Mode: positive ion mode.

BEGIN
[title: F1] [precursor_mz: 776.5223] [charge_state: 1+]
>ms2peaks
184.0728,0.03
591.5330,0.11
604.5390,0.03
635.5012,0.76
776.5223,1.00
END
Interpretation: phosphatidylethanolamine; PE 39:7; C44H74NO8P; [M+H]+. Retention 6.1 min.
Peak formulas, by exact mass: 776.5223: C44H75NO8P+ (precursor); 591.5330: C38H71O4+

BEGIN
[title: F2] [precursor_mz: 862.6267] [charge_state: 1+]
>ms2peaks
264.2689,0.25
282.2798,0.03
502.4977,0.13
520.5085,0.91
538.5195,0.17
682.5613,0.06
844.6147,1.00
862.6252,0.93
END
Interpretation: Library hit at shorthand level: Hex2Cer 18:1;O2/16:0 | C46H87NO13 | [M+H]+. Double-bond positions are not determined. Retention 5.9 min.
Peak formulas, by exact mass: 862.6252: C46H88NO13+ (precursor); 844.6147: C46H86NO12+ (H2O lost); 682.5613: C40H76NO7+; 538.5195: C34H68NO3+; 520.5085: C34H66NO2+; 502.4977: C34H64NO+; 282.2798: C18H36NO+; 264.2689: C18H34N+

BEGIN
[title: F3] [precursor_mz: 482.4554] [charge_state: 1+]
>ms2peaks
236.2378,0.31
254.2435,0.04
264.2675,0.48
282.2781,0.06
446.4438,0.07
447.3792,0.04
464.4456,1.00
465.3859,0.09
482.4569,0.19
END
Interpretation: Lipid: Cer 30:1;O2 (C30H59NO3, [M+H]+). Retention 5.5 min.
Peak formulas, by exact mass: 482.4569: C30H60NO3+ (precursor); 464.4456: C30H58NO2+ (H2O lost); 282.2781: C18H36NO+; 264.2675: C18H34N+; 236.2378: C16H30N+

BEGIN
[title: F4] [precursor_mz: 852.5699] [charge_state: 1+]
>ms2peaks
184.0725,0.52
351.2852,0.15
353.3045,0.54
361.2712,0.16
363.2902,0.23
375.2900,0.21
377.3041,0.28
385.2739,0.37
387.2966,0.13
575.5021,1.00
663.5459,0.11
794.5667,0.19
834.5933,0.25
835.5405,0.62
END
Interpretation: Composition C47H83NO10P+; not identified further. Class: Glycerophospholipids. Confidence 0.93. Retention 5.6 min.
Peak formulas, by exact mass: 794.5667: C45H81NO8P+ (C2H2O2 lost); 663.5459: C41H76O4P+; 575.5021: C37H67O4+; 377.3041: C24H41O3+; 375.2900: C24H39O3+; 363.2902: C23H39O3+; 353.3045: C22H41O3+; 184.0725: C5H15NO4P+

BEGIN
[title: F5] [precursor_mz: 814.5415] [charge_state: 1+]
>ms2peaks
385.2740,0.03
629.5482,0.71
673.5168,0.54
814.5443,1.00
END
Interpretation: Fragments are those of a phosphatidylethanolamine. Mass fits PE 42:9, C47H76NO8P, as [M+H]+. Retention 6.3 min.
Peak formulas, by exact mass: 814.5443: C47H77NO8P+ (precursor); 629.5482: C41H73O4+

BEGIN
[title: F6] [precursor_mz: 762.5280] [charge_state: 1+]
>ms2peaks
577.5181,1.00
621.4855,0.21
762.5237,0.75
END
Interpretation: Composition C40H77NO10P+; not identified further. Confidence 1.00. Retention 5.9 min.
Peak formulas, by exact mass: 762.5237: C40H77NO10P+ (precursor); 621.4855: C34H70O7P+; 577.5181: C37H69O4+

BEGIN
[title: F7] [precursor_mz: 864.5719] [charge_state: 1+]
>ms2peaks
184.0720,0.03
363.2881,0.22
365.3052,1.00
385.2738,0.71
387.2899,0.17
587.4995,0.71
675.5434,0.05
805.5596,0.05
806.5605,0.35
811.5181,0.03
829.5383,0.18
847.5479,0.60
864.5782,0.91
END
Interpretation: Ion formula probably C48H83NO10P+. Retention 5.5 min.
Peak formulas, by exact mass: 864.5782: C48H83NO10P+ (precursor); 847.5479: C48H80O10P+ (NH3 lost); 829.5383: C48H78O9P+ (H2O + NH3 lost); 387.2899: C25H39O3+; 365.3052: C23H41O3+; 363.2881: C23H39O3+

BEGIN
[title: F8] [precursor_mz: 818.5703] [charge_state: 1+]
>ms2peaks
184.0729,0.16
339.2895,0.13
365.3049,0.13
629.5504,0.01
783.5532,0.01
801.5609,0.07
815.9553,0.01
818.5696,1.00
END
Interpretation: Level 4: C47H81NO8P+. Retention 5.9 min.
Peak formulas, by exact mass: 818.5696: C47H81NO8P+ (precursor); 629.5504: C41H73O4+; 365.3049: C23H41O3+; 339.2895: C21H39O3+; 184.0729: C5H15NO4P+

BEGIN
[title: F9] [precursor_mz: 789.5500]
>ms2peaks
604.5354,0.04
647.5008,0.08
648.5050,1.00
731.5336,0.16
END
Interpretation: No confident match or formula. Retention 5.9 min.

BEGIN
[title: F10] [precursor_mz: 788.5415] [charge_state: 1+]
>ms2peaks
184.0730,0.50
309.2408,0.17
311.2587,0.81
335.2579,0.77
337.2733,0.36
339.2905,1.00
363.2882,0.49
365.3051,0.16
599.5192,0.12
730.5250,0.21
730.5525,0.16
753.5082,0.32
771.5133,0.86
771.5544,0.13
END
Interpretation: Composition C42H79NO10P+; not identified further. Confidence 0.97. Retention 5.1 min.
Peak formulas, by exact mass: 771.5133: C42H76O10P+ (NH3 lost); 753.5082: C42H74O9P+ (H2O + NH3 lost); 365.3051: C23H41O3+; 363.2882: C23H39O3+; 339.2905: C21H39O3+; 337.2733: C21H37O3+; 335.2579: C21H35O3+; 311.2587: C19H35O3+; 309.2408: C19H33O3+; 184.0730: C5H15NO4P+

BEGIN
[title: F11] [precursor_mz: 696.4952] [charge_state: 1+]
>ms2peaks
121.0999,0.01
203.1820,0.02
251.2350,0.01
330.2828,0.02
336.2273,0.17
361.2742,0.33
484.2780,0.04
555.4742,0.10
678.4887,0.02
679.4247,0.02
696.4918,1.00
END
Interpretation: Composition C39H71NO7P+; not identified further. Class: Glycerophospholipids. Confidence 0.99. Retention 6.0 min.
Peak formulas, by exact mass: 696.4918: C39H71NO7P+ (precursor); 678.4887: C39H69NO6P+ (H2O lost); 555.4742: C37H63O3+; 361.2742: C23H37O3+; 336.2273: C20H32O4+•

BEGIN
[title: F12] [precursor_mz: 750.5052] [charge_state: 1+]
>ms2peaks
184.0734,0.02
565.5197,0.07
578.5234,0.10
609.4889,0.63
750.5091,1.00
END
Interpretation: Level 3: PE 37:6 | C42H72NO8P | [M+H]+. Retention 5.9 min.
Peak formulas, by exact mass: 750.5091: C42H73NO8P+ (precursor); 609.4889: C40H65O4+; 565.5197: C36H69O4+

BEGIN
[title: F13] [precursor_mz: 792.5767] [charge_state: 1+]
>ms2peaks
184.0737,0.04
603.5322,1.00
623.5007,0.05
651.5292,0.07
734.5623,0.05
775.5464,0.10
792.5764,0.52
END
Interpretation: phosphatidylglycerol (or its isomer BMP); PG 36:2; C42H79O10P; [M+NH4]+. Retention 6.2 min.
Peak formulas, by exact mass: 792.5764: C42H83NO10P+ (precursor); 775.5464: C42H80O10P+ (NH3 lost); 651.5292: C36H76O7P+; 603.5322: C39H71O4+

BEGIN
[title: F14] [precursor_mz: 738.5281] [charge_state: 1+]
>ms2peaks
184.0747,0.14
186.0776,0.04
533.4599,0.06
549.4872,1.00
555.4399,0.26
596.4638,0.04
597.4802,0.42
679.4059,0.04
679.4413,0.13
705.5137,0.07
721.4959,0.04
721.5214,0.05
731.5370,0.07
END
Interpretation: PG 32:1, C38H73O10P, [M+NH4]+; phosphatidylglycerol (or its isomer BMP) by its class-specific fragments. Retention 5.4 min.
Peak formulas, by exact mass: 596.4638: C31H67NO7P+; 549.4872: C35H65O4+

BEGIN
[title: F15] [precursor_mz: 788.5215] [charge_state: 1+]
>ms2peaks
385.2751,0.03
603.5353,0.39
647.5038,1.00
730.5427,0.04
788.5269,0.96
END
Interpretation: Composition C45H75NO8P+; not identified further. Confidence 0.90. Retention 6.0 min.
Peak formulas, by exact mass: 788.5269: C45H75NO8P+ (precursor); 647.5038: C43H67O4+; 603.5353: C39H71O4+

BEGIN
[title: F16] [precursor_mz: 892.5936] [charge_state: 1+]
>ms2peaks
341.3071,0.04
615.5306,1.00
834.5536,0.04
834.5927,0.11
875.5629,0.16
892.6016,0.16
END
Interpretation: [M+NH4]+ of PI 37:3, C46H83O13P (rule-based lipid annotation). Retention 6.2 min.
Peak formulas, by exact mass: 892.6016: C46H87NO13P+ (precursor); 875.5629: C46H84O13P+ (NH3 lost)

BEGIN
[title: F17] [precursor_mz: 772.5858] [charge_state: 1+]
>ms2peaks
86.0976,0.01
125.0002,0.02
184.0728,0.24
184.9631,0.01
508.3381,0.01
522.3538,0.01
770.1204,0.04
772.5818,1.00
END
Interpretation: Composition C43H83NO8P+; not identified further. Confidence 1.00. Retention 6.4 min.
Peak formulas, by exact mass: 772.5818: C43H83NO8P+ (precursor); 508.3381: C25H51NO7P+; 184.0728: C5H15NO4P+; 125.0002: C2H6O4P+

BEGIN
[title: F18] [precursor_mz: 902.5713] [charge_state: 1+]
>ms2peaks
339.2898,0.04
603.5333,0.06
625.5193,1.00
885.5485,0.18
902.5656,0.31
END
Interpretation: Lipid: PI 38:5 (C47H81O13P, [M+NH4]+). Retention 5.6 min.
Peak formulas, by exact mass: 902.5656: C47H85NO13P+ (precursor); 885.5485: C47H82O13P+ (NH3 lost); 603.5333: C39H71O4+

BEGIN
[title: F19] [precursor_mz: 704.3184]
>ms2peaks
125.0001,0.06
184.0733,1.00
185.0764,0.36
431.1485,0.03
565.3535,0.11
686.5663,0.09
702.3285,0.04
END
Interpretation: Unknown. Retention 5.9 min.

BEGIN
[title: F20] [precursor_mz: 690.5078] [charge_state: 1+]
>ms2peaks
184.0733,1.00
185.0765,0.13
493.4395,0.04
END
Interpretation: Lipid: PC 29:1 (C37H72NO8P, [M+H]+). Retention 5.3 min.
Peak formulas, by exact mass: 184.0733: C5H15NO4P+

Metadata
Organism or sample type: Homo sapiens
Run details: strain: HuH-7 Lok; medium: delipidated serum DMEM; time: 24 h; material: cultured hepatoma cells; treatment: oleic acid 200 uM; method: positive mode QTOF lipidomics; genotype: non-targeting shRNA control
Data set: Metabolomics Workbench ST000678 - GNPS - Functional genomics study on Non Alcoholic fatty liver disease (NAFLD)
Accession: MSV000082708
